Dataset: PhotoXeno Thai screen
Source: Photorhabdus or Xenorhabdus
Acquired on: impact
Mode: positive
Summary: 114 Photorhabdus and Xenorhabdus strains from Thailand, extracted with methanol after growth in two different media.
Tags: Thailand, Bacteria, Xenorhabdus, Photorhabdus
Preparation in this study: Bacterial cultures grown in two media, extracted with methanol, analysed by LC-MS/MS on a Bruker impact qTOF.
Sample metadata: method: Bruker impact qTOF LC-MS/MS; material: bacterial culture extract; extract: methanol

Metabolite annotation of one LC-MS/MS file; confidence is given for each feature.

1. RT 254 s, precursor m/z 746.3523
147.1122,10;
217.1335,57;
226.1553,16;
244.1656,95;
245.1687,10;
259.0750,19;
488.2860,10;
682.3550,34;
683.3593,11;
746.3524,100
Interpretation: Ion C35H52N7O9S+, likely [M+H]+ of C35H51N7O9S; structure open. Confidence 0.95.
Peaks:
  147.1122 C6H15N2O2+
  746.3524 C35H52N7O9S+ precursor
Ranked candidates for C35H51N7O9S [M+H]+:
  CS(=O)CCC(NC(=O)C1CCC(=O)N1)C(=O)N1CCCC1C(=O)NC(Cc1ccccc1)C(=O)N1CCCC1C(=O)NC(CCCCN)C(=O)O (in silico) (0.20)
  none of these (0.80)

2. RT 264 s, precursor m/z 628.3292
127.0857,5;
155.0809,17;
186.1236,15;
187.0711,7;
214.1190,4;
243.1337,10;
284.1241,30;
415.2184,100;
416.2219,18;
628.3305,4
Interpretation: Ion C27H46N7O10+, likely [M+H]+ of C27H45N7O10; structure open. Confidence 0.99.
Peaks:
  127.0857 C6H11N2O+
  155.0809 C7H11N2O2+
  186.1236 C8H16N3O2+
  628.3305 C27H46N7O10+ precursor
Ranked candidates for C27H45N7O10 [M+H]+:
  CCC(C)C(NC(=O)C(CCC(=O)O)NC(=O)CNC(=O)C1CCCN1C(=O)C(NC(=O)C(N)CC(N)=O)C(C)C)C(=O)O (in silico) (0.08)
  CC(C)CC(NC(=O)C(CCC(=O)O)NC(=O)CNC(=O)C1CCCN1C(=O)C(NC(=O)C(N)CC(N)=O)C(C)C)C(=O)O (in silico) (0.03)
  none of these (0.89)

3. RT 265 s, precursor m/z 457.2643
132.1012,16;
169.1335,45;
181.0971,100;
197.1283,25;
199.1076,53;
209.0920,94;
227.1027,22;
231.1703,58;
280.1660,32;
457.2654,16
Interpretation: Ion C21H37N4O7+, likely [M+H]+ of C21H36N4O7; structure open. Confidence 0.99.
Peaks:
  132.1012 C6H14NO2+
  169.1335 C9H17N2O+
  181.0971 C9H13N2O2+
  197.1283 C10H17N2O2+
  199.1076 C9H15N2O3+
  209.0920 C10H13N2O3+
  457.2654 C21H37N4O7+ precursor
Ranked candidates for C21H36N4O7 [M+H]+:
  CC(C)CC(NC(=O)C(NC(=O)C1CCCN1C(=O)C(N)CCC(=O)O)C(C)C)C(=O)O (in silico) (0.07)
  CCC(C)C(NC(=O)C(NC(=O)C1CCCN1C(=O)C(N)CCC(=O)O)C(C)C)C(=O)O (in silico) (0.04)
  none of these (0.89)

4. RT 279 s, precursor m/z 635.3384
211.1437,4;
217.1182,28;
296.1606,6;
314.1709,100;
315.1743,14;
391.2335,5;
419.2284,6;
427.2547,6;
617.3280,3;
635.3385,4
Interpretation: Ion C30H47N6O9+, likely [M+H]+ of C30H46N6O9; structure open. Confidence 0.93.
Ranked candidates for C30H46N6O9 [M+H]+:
  CC(C)CC(NC(=O)C1CCCN1C(=O)C1CCC(=O)N1)C(=O)N1CCCC1C(=O)N1CCCC1C(=O)NC(C(=O)O)C(C)O (in silico) (0.13)
  CCC(C)C(NC(=O)C1CCCN1C(=O)C1CCC(=O)N1)C(=O)N1CCCC1C(=O)N1CCCC1C(=O)NC(C(=O)O)C(C)O (in silico) (0.03)
  none of these (0.84)

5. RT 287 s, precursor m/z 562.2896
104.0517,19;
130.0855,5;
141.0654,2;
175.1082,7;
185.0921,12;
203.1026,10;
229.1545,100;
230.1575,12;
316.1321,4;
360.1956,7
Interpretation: Ion C24H44N5O8S+, likely [M+H]+ of C24H43N5O8S; structure open. Confidence 0.91.
Peaks:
  104.0517 C4H10NS+
  130.0855 C6H12NO2+
  175.1082 C7H15N2O3+
  185.0921 C8H13N2O3+
  203.1026 C8H15N2O4+
  229.1545 C11H21N2O3+
  316.1321 C13H22N3O4S+

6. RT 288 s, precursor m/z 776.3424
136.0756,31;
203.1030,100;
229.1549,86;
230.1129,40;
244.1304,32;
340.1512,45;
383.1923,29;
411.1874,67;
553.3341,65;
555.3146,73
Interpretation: Unknown.

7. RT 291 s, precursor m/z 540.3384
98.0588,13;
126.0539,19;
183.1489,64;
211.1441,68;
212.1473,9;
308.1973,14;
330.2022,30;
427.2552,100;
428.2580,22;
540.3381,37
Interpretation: Ion C26H46N5O7+, likely [M+H]+ of C26H45N5O7; structure open. Likely class: Polypeptides. Confidence 0.97.
Peaks:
  98.0588 C5H8NO+
  126.0539 C6H8NO2+
  183.1489 C10H19N2O+
  211.1441 C11H19N2O2+
  308.1973 C16H26N3O3+
  540.3381 C26H46N5O7+ precursor
Ranked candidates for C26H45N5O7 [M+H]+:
  CCC(C)C(N)C(=O)N1CCCC1C(=O)N1CCCC1C(=O)NC(CC(C)C)C(=O)NC(C(=O)O)C(C)O (0.46)
  CCC(C)C(N)C(=O)N1CCCC1C(=O)N1CCCC1C(=O)NC(C(=O)NC(C(=O)O)C(C)O)C(C)CC (in silico) (0.04)
  CC(C)CC(N)C(=O)N1CCCC1C(=O)N1CCCC1C(=O)NC(CC(C)C)C(=O)NC(C(=O)O)C(C)O (in silico) (0.03)
  none of these (0.47)

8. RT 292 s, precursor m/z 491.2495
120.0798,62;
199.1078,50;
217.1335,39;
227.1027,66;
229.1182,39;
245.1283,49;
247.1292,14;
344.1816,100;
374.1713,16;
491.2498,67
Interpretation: Ion C24H35N4O7+, likely [M+H]+ of C24H34N4O7; structure open. Likely class: Polypeptides. Confidence 0.98.
Peaks:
  199.1078 C9H15N2O3+
  217.1335 C13H17N2O+
  491.2498 C24H35N4O7+ precursor
Ranked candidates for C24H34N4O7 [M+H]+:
  CC(C)C(NC(=O)C(CCC(=O)O)NC(=O)C1CCCN1C(=O)C(N)Cc1ccccc1)C(=O)O (in silico) (0.23)
  none of these (0.77)

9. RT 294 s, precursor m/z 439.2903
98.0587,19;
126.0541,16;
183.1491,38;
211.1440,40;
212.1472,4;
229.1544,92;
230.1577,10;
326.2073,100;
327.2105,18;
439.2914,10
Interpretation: Ion C22H39N4O5+, likely [M+H]+ of C22H38N4O5; structure open. Confidence 0.99.
Peaks:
  98.0587 C5H8NO+
  126.0541 C6H8NO2+
  183.1491 C10H19N2O+
  211.1440 C11H19N2O2+
  229.1544 C11H21N2O3+
  439.2914 C22H39N4O5+ precursor
Ranked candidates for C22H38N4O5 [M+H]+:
  CC(C)CC(N)C(=O)N1CCCC1C(=O)N1CCCC1C(=O)NC(CC(C)C)C(=O)O (0.09)
  CCC(C)C(N)C(=O)N1CCCC1C(=O)N1CCCC1C(=O)NC(CC(C)C)C(=O)O (in silico) (0.07)
  CCC(C)C(NC(=O)C1CCCN1C(=O)C1CCCN1C(=O)C(N)CC(C)C)C(=O)O (in silico) (0.04)
  CCC(C)C(N)C(=O)N1CCCC1C(=O)N1CCCC1C(=O)NC(C(=O)O)C(C)CC (in silico) (0.04)
  none of these (0.76)

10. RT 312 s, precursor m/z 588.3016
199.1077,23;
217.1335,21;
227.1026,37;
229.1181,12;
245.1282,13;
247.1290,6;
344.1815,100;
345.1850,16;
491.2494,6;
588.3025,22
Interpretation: Ion C29H42N5O8+, likely [M+H]+ of C29H41N5O8; structure open. Confidence 0.99.
Peaks:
  199.1077 C9H15N2O3+
  217.1335 C13H17N2O+
  229.1181 C10H17N2O4+
  491.2494 C24H35N4O7+ (C5H7NO lost)
  588.3025 C29H42N5O8+ precursor
Ranked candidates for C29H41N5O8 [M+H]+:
  CC(C)C(NC(=O)C(CCC(=O)O)NC(=O)C1CCCN1C(=O)C(Cc1ccccc1)NC(=O)C1CCCN1)C(=O)O (in silico) (0.18)
  CC(C)C(NC(=O)C(CCC(=O)O)NC(=O)C1CCCN1C(=O)C1CCCN1C(=O)C(N)Cc1ccccc1)C(=O)O (in silico) (0.03)
  none of these (0.79)

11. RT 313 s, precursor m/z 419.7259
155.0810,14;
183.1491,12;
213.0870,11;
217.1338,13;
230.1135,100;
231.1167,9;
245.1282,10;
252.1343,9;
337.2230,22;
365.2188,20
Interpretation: Unassigned.

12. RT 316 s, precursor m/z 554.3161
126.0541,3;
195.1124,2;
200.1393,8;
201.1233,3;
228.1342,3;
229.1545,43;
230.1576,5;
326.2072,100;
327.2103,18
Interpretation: Ion C26H44N5O8+, likely [M+H]+ of C26H43N5O8; structure open. Confidence 0.92.
Peaks:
  200.1393 C9H18N3O2+
  229.1545 C11H21N2O3+
Ranked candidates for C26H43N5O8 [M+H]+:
  CCC(C)C(NC(=O)C1CCCN1C(=O)C1CCCN1C(=O)C(NC(=O)C(N)CC(=O)O)C(C)CC)C(=O)O (in silico) (0.08)
  CCC(C)C(NC(=O)C(N)CC(=O)O)C(=O)N1CCCC1C(=O)N1CCCC1C(=O)NC(CC(C)C)C(=O)O (in silico) (0.03)
  none of these (0.89)

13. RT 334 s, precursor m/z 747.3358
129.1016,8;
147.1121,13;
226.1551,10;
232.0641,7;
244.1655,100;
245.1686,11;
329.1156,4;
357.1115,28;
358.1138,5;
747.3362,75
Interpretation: No confident match or formula.

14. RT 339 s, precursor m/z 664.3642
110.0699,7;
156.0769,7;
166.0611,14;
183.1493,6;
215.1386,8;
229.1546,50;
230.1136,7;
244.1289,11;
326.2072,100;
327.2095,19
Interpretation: Not annotated.

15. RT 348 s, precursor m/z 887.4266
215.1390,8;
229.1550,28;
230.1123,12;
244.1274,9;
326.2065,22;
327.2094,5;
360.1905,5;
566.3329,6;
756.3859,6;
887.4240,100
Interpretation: No confident match or formula.

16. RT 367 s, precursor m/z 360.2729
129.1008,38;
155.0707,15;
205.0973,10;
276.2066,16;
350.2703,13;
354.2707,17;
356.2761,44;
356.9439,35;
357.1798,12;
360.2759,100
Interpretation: No confident match or formula.

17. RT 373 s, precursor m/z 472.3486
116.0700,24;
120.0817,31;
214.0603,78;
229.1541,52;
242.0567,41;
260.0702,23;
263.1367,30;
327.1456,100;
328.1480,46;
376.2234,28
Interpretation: No annotation.

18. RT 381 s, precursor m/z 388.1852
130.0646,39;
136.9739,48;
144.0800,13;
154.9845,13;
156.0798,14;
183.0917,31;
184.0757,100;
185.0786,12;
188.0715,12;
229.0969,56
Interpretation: Not annotated.

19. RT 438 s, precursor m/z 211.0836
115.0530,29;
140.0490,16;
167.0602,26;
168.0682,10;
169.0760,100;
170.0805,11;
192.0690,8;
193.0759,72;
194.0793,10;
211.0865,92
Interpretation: 1-acetyl beta carboline, CC(=O)c1nccc2c1[nH]c1ccccc12; C13H10N2O, [M+H]+. No standard was run. Confidence 0.93.
Peaks:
  115.0530 C9H7+ (C4H4N2O lost)
  140.0490 C10H6N+ (C3H5NO lost)
  167.0602 C11H7N2+ (C2H4O lost)
  169.0760 C11H9N2+ (C2H2O lost)
  193.0759 C13H9N2+ (H2O lost)
  211.0865 C13H11N2O+ precursor
Ranked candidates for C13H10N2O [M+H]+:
  1-acetyl beta carboline, CC(=O)c1nccc2c1[nH]c1ccccc12 (0.93)
  none of these (0.07)

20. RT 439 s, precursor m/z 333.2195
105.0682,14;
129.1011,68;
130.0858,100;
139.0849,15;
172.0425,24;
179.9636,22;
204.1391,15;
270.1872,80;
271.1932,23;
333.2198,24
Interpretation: Unknown.
